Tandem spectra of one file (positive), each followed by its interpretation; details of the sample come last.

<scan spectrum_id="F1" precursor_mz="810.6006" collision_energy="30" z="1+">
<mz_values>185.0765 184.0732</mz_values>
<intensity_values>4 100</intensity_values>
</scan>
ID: PC 38:4, C46H84NO8P, [M+H]+; phosphatidylcholine by its class-specific fragments. It comes off at 11.7 min.
Annotated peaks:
  184.0732: C5H15NO4P+

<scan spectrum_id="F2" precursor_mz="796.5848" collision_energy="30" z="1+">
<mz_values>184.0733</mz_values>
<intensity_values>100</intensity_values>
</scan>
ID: Best ion formula, uncertain: C45H83NO8P+. It comes off at 11.8 min.
Annotated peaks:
  184.0733: C5H15NO4P+

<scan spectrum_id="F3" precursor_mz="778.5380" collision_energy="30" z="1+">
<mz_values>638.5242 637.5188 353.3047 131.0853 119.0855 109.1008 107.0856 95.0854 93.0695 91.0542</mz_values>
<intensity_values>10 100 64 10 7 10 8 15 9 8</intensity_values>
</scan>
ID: The ion is C44H77NO8P+. Class: Glycerophospholipids. (p = 1.00). It comes off at 11.8 min.
Annotated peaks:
  637.5188: C42H69O4+
  353.3047: C22H41O3+
  131.0853: C10H11+
  119.0855: C9H11+
  109.1008: C8H13+
  107.0856: C8H11+
  95.0854: C7H11+
  93.0695: C7H9+
  91.0542: C7H7+

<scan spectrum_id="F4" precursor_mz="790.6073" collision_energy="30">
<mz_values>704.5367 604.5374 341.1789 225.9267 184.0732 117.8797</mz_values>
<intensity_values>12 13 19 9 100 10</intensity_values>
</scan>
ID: No annotation. It comes off at 10.8 min.

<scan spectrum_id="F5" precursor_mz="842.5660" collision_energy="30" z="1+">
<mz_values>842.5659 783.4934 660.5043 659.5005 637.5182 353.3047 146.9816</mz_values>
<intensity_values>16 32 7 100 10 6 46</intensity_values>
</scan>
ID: C47H82NNaO8P+; most likely C47H82NO8P as [M+Na]+. No structure assigned. Class: Glycerophospholipids. (p = 0.97). It comes off at 11.1 min.
Annotated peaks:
  842.5659: C47H82NNaO8P+ precursor
  783.4934: C44H73NaO8P+ (loss of C3H9N)
  637.5182: C42H69O4+
  353.3047: C22H41O3+
  146.9816: C2H5NaO4P+

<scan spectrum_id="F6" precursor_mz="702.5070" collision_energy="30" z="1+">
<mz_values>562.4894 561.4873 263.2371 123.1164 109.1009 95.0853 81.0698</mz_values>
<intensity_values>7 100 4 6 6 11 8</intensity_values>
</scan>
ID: [M+H]+ of PE 33:2, C38H72NO8P (rule-based lipid annotation). It comes off at 10.4 min.
Annotated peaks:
  561.4873: C36H65O4+
  263.2371: C18H31O+
  123.1164: C9H15+
  109.1009: C8H13+
  95.0853: C7H11+
  81.0698: C6H9+

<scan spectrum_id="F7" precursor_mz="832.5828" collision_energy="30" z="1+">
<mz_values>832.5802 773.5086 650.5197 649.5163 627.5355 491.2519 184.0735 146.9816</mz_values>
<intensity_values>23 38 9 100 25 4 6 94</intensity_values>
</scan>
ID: C46H84NNaO8P+; most likely C46H84NO8P as [M+Na]+. No structure assigned. Class: Glycerophospholipids. (p = 0.94). It comes off at 12.0 min.
Annotated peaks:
  832.5802: C46H84NNaO8P+ precursor
  773.5086: C43H75NaO8P+ (loss of C3H9N)
  491.2519: C25H41NaO6P+
  146.9816: C2H5NaO4P+

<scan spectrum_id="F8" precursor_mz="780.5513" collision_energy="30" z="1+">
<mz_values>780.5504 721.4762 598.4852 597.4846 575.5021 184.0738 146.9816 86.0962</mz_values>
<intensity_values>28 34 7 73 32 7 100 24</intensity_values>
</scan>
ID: C42H80NNaO8P+; most likely C42H80NO8P as [M+Na]+. No structure assigned. (p = 0.98). It comes off at 11.2 min.
Annotated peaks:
  780.5504: C42H80NNaO8P+ precursor
  721.4762: C39H71NaO8P+ (loss of C3H9N)
  575.5021: C37H67O4+
  146.9816: C2H5NaO4P+
  86.0962: C5H12N+

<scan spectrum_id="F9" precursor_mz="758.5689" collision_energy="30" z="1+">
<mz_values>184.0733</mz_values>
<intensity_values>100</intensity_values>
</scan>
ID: [M+H]+ of PC 34:2, C42H80NO8P. (p = 0.99). It comes off at 11.6 min.
Annotated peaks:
  184.0733: C5H15NO4P+

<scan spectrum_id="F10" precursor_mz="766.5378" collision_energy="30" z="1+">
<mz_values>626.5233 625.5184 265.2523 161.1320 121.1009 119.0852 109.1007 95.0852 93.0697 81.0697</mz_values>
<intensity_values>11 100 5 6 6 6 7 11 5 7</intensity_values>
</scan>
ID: PE 38:5, C43H76NO8P, [M+H]+; phosphatidylethanolamine by its class-specific fragments. It comes off at 11.1 min.
Annotated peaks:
  625.5184: C41H69O4+
  265.2523: C18H33O+
  161.1320: C12H17+
  121.1009: C9H13+
  119.0852: C9H11+
  109.1007: C8H13+
  95.0852: C7H11+
  93.0697: C7H9+
  81.0697: C6H9+

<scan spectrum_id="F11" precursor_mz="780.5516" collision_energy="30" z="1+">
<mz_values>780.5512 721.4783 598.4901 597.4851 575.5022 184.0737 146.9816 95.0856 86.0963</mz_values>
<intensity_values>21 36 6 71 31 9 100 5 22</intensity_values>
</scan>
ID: C42H80NNaO8P+; most likely C42H80NO8P as [M+Na]+. No structure assigned. Class: Glycerophospholipids. (p = 0.97). It comes off at 10.8 min.
Annotated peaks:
  780.5512: C42H80NNaO8P+ precursor
  721.4783: C39H71NaO8P+ (loss of C3H9N)
  575.5022: C37H67O4+
  146.9816: C2H5NaO4P+
  95.0856: C7H11+
  86.0963: C5H12N+

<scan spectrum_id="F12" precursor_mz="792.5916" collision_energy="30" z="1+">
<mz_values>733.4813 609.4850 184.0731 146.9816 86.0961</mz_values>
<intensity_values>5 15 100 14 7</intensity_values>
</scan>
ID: [M+H]+ of PC O-38:6, C46H82NO7P. (p = 0.91). It comes off at 10.9 min.
Annotated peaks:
  184.0731: C5H15NO4P+
  86.0961: C5H12N+

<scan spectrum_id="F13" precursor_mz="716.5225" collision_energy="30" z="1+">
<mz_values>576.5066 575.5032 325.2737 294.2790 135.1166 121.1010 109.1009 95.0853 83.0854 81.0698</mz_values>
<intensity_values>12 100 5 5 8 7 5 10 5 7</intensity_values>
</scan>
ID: phosphatidylethanolamine; PE 34:2; C39H74NO8P; [M+H]+. It comes off at 12.3 min.
Annotated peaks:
  575.5032: C37H67O4+
  325.2737: C20H37O3+
  294.2790: C19H36NO+
  135.1166: C10H15+
  121.1010: C9H13+
  109.1009: C8H13+
  95.0853: C7H11+
  83.0854: C6H11+
  81.0698: C6H9+

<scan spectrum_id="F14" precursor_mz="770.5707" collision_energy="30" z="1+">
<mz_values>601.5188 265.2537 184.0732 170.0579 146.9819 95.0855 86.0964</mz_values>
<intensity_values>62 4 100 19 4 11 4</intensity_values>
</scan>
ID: [M+H]+ of PE 38:3, C43H80NO8P. (p = 0.97). It comes off at 11.7 min.
Annotated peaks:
  601.5188: C39H69O4+
  184.0732: C5H15NO4P+
  170.0579: C4H13NO4P+
  95.0855: C7H11+
  86.0964: C5H12N+

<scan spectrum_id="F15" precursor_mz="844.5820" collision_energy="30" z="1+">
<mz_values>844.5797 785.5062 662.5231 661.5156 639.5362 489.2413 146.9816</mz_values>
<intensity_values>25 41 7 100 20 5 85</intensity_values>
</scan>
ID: C47H84NNaO8P+; most likely C47H84NO8P as [M+Na]+. No structure assigned. Class: Glycerophospholipids. (p = 0.98). It comes off at 12.1 min.
Annotated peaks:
  844.5797: C47H84NNaO8P+ precursor
  785.5062: C44H75NaO8P+ (loss of C3H9N)
  662.5231: C38H74NNaO4P+
  639.5362: C45H69NO+•
  146.9816: C2H5NaO4P+

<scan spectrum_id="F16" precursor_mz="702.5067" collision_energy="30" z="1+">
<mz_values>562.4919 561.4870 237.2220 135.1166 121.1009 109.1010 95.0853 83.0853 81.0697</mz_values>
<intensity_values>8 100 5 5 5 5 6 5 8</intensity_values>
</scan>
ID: phosphatidylethanolamine; PE 33:2; C38H72NO8P; [M+H]+. It comes off at 10.8 min.
Annotated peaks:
  561.4870: C36H65O4+
  135.1166: C10H15+
  121.1009: C9H13+
  109.1010: C8H13+
  95.0853: C7H11+
  83.0853: C6H11+
  81.0697: C6H9+

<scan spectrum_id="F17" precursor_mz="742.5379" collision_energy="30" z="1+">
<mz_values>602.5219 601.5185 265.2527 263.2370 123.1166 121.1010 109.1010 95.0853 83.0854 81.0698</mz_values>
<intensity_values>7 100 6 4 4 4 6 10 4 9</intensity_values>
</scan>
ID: [M+H]+ of PE 36:3, C41H76NO8P (rule-based lipid annotation). It comes off at 12.1 min.
Annotated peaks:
  601.5185: C39H69O4+
  265.2527: C18H33O+
  263.2370: C18H31O+
  123.1166: C9H15+
  121.1010: C9H13+
  109.1010: C8H13+
  95.0853: C7H11+
  83.0854: C6H11+
  81.0698: C6H9+

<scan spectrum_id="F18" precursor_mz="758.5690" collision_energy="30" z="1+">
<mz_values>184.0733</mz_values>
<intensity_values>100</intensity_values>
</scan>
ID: [M+H]+ of PC 34:2, C42H80NO8P. (p = 0.99). It comes off at 10.8 min.
Annotated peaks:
  184.0733: C5H15NO4P+

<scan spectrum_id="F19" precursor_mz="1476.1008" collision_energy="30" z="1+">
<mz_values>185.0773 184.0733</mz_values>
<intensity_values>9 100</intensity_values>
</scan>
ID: Unassigned. It comes off at 12.1 min.

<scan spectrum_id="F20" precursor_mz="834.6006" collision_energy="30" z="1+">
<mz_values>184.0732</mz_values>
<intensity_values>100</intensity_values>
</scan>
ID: [M+H]+ of PC 40:6, C48H84NO8P. (p = 0.98). It comes off at 11.4 min.
Annotated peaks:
  184.0732: C5H15NO4P+

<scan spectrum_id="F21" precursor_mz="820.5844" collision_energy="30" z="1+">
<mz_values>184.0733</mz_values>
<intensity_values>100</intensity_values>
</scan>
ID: C47H83NO8P+; most likely C47H82NO8P as [M+H]+. No structure assigned. Class: Glycerophospholipids. (p = 0.96). It comes off at 11.1 min.
Annotated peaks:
  184.0733: C5H15NO4P+

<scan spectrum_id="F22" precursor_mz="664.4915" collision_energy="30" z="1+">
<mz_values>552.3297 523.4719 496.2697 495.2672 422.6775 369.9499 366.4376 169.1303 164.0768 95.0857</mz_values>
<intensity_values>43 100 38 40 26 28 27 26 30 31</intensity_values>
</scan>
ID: [M+H]+ of PE 30:0, C35H70NO8P (rule-based lipid annotation). It comes off at 10.8 min.
Annotated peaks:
  523.4719: C33H63O4+
  95.0857: C7H11+

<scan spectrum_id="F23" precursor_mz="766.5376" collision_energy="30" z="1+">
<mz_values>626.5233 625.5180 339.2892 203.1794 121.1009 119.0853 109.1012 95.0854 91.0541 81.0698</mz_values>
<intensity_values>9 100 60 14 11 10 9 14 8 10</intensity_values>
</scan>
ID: [M+H]+ of PE 38:5, C43H76NO8P (rule-based lipid annotation). It comes off at 11.7 min.
Annotated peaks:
  625.5180: C41H69O4+
  339.2892: C21H39O3+
  203.1794: C15H23+
  121.1009: C9H13+
  119.0853: C9H11+
  109.1012: C8H13+
  95.0854: C7H11+
  91.0541: C7H7+
  81.0698: C6H9+

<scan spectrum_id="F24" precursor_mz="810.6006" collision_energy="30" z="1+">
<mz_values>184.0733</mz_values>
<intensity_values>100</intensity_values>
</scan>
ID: C46H85NO8P+; most likely C46H84NO8P as [M+H]+. No structure assigned. Class: Glycerophospholipids. (p = 1.00). It comes off at 12.1 min.
Annotated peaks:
  184.0733: C5H15NO4P+

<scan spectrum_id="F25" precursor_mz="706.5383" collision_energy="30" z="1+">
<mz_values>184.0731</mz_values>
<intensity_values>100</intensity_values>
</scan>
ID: C38H77NO8P+; most likely C38H76NO8P as [M+H]+. No structure assigned. (p = 0.97). It comes off at 10.5 min.
Annotated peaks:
  184.0731: C5H15NO4P+

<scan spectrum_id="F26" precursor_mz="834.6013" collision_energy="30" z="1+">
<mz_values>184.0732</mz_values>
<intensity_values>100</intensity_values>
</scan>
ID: [M+H]+ of PC 40:6, C48H84NO8P. (p = 0.98). It comes off at 12.3 min.
Annotated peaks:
  184.0732: C5H15NO4P+

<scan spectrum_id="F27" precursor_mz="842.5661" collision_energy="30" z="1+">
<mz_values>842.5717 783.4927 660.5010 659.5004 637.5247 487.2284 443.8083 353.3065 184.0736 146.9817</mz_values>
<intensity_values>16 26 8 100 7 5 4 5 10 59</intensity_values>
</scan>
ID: C47H82NNaO8P+; most likely C47H82NO8P as [M+Na]+. No structure assigned. Class: Glycerophospholipids. (p = 0.97). It comes off at 10.5 min.
Annotated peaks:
  842.5717: C47H82NNaO8P+ precursor
  783.4927: C44H73NaO8P+ (loss of C3H9N)
  146.9817: C2H5NaO4P+

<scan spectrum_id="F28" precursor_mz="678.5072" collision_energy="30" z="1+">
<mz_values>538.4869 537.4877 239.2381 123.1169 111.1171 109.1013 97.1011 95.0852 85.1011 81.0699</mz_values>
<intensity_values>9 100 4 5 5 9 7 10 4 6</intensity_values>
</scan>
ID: PE 31:0, C36H72NO8P, [M+H]+; phosphatidylethanolamine by its class-specific fragments. It comes off at 12.0 min.
Annotated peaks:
  537.4877: C34H65O4+
  123.1169: C9H15+
  111.1171: C8H15+
  109.1013: C8H13+
  97.1011: C7H13+
  95.0852: C7H11+
  85.1011: C6H13+
  81.0699: C6H9+

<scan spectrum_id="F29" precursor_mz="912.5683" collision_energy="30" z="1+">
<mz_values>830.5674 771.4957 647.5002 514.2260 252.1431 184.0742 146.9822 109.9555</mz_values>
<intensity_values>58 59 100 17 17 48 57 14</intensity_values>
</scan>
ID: Not annotated. It comes off at 10.5 min.

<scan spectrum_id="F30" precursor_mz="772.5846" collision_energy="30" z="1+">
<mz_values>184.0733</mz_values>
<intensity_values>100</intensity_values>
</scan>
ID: C43H83NO8P+; most likely C43H82NO8P as [M+H]+. No structure assigned. Class: Glycerophospholipids. (p = 0.99). It comes off at 12.4 min.
Annotated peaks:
  184.0733: C5H15NO4P+

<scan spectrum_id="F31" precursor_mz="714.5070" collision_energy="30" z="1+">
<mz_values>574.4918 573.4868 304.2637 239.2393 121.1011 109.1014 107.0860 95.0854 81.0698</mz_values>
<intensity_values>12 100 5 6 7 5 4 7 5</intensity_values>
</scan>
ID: Level 3: PE 34:3 | C39H72NO8P | [M+H]+. It comes off at 10.4 min.
Annotated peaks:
  573.4868: C37H65O4+
  304.2637: C20H34NO+
  121.1011: C9H13+
  109.1014: C8H13+
  107.0860: C8H11+
  95.0854: C7H11+
  81.0698: C6H9+

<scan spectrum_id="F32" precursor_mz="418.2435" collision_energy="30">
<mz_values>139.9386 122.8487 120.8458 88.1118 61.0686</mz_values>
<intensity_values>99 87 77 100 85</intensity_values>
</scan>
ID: Not annotated. It comes off at 11.9 min.

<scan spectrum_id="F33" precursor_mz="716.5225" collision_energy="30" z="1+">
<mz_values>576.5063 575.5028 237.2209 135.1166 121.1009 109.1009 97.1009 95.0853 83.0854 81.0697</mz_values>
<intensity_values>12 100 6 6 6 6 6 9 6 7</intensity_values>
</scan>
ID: Level 3: PE 34:2 | C39H74NO8P | [M+H]+. Sum composition; the individual chains are not resolved. It comes off at 11.6 min.
Annotated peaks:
  575.5028: C37H67O4+
  237.2209: C16H29O+
  135.1166: C10H15+
  121.1009: C9H13+
  109.1009: C8H13+
  97.1009: C7H13+
  95.0853: C7H11+
  83.0854: C6H11+
  81.0697: C6H9+

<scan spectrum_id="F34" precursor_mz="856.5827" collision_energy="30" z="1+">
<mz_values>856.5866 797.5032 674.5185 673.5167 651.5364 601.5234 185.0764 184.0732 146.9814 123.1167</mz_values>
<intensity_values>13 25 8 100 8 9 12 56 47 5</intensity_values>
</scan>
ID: C48H84NNaO8P+; most likely C48H84NO8P as [M+Na]+. No structure assigned. (p = 0.91). It comes off at 11.8 min.
Annotated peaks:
  856.5866: C48H84NNaO8P+ precursor
  146.9814: C2H5NaO4P+
  123.1167: C9H15+

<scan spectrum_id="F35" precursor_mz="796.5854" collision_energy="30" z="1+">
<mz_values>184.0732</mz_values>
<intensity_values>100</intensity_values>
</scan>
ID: C45H83NO8P+; most likely C45H82NO8P as [M+H]+. No structure assigned. Class: Glycerophospholipids. (p = 0.99). It comes off at 12.3 min.
Annotated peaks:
  184.0732: C5H15NO4P+

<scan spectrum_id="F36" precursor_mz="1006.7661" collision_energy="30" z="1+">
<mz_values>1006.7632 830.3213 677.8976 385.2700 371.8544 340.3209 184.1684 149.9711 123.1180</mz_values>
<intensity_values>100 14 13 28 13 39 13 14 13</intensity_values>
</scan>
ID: Unassigned. It comes off at 10.5 min.

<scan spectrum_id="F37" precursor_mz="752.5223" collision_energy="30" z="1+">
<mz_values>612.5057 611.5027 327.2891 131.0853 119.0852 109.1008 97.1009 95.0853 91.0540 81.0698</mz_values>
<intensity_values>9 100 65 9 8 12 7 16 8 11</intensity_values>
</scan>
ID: [M+H]+ of PE 37:5, C42H74NO8P (rule-based lipid annotation). Sum composition; the individual chains are not resolved. It comes off at 10.8 min.
Annotated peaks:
  611.5027: C40H67O4+
  327.2891: C20H39O3+
  131.0853: C10H11+
  119.0852: C9H11+
  109.1008: C8H13+
  97.1009: C7H13+
  95.0853: C7H11+
  91.0540: C7H7+
  81.0698: C6H9+

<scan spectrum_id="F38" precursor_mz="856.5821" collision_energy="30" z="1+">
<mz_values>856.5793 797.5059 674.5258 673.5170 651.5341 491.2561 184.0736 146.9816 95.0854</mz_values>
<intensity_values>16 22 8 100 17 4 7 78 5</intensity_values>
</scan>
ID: C48H84NNaO8P+; most likely C48H84NO8P as [M+Na]+. No structure assigned. (p = 0.94). It comes off at 10.9 min.
Annotated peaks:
  856.5793: C48H84NNaO8P+ precursor
  797.5059: C45H75NaO8P+ (loss of C3H9N)
  651.5341: C43H71O4+
  491.2561: C27H40O6P+
  146.9816: C2H5NaO4P+
  95.0854: C7H11+

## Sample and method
Source: Caenorhabditis elegans
MS platform: Thermo Orbitrap ID-X Tribrid
Study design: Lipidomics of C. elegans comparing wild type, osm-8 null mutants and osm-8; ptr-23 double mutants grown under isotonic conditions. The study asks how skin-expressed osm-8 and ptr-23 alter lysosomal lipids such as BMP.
Time: day 1 adult
Medium: NGM plates with OP50, 51 mM NaCl
Method: positive mode lipidomics, C18
Material: whole worms (day 1 adults)
Genotype: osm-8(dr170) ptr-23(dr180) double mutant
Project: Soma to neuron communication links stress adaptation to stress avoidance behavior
